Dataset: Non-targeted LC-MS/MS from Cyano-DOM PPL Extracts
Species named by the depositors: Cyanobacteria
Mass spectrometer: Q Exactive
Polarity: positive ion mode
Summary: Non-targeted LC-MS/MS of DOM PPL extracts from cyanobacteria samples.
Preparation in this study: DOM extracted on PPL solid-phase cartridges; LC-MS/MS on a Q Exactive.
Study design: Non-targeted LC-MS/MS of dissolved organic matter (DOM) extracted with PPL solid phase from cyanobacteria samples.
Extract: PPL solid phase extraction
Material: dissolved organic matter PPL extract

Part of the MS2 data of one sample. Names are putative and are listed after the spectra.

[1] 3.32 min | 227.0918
strong (>30%): 100.1123 139.0752 [C8H11O2+ loss of C3H4O3] 181.0857 [C10H13O3+ loss of CH2O2]
medium (5-30%): 109.0651 [C7H9O+] 121.1013 [C9H13+] 123.0805 [C8H11O+] 163.0753 [C10H11O2+ loss of CH2O2 + H2O] 169.0858 [C9H13O3+ loss of C2H2O2] 209.0806 [C11H13O4+ loss of H2O] 209.1649
[2] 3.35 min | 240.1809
strong (>30%): 73.0649 [C4H9O+] 89.0599 [C4H9O2+] 110.0967 111.0443 [C6H7O2+] 117.0912 [C6H13O2+] 133.0861 152.0704 181.0860 199.0961 223.1542 [C10H23O5+ loss of NH3]
[3] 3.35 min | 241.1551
strong (>30%): 241.1547 [C12H21N2O3+ (precursor)]
medium (5-30%): 71.0604 [C3H7N2+] 95.0606 [C5H7N2+] 96.0684 223.1446 [C12H19N2O2+ loss of H2O]
weak (<5%): 55.0545 [C4H7+] 109.0762 [C6H9N2+] 125.0711 [C6H9N2O+] 170.1174 [C9H16NO2+ loss of C3H5NO] 179.1541 [C11H19N2+ loss of CH2O3]
[4] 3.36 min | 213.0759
strong (>30%): 153.0546 [C8H9O3+ loss of C2H4O2] 213.0757 [C10H13O5+ (precursor)]
medium (5-30%): 171.0651 [C8H11O4+ loss of C2H2O]
weak (<5%): 69.0334 111.0443 [C6H7O2+] 125.0597 135.0439 195.0647 195.1015
[5] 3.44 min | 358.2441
strong (>30%): 59.0493 [C3H7O+] 74.0965 89.0599 [C4H9O2+] 103.0756 [C5H11O2+] 128.1070 133.0858 [C6H13O3+] 147.1016 [C7H15O3+] 341.2162 [C15H33O8+ loss of NH3]
medium (5-30%): 70.0651 177.1120 [C8H17O4+]

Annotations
1 (227.0918): Ion C11H15O5+, likely [M+H]+ of C11H14O5; structure open.
2 (240.1809): Composition C10H26NO5+; not identified further. Class: Organooxygen compounds.
3 (241.1551): Composition C12H21N2O3+; not identified further. Confidence 0.92.
4 (213.0759): Ion C10H13O5+, likely [M+H]+ of C10H12O5; structure open.
Chance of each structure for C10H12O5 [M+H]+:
- Asperlin, CC(=O)OC1C=CC(=O)OC1C1OC1C: 36%
- (5-oxo-4,10-dioxatricyclo[5.2.1.02,6]decan-8-yl) acetate, CC(=O)OC1CC2OC1C1C(=O)OCC21: 4%
- CC(=O)OC1CC2OC(=O)CC2C1C=O: 3%
- not listed: 57%
5 (358.2441): Composition C15H36NO8+; not identified further. Class: Organooxygen compounds. Confidence 1.00.
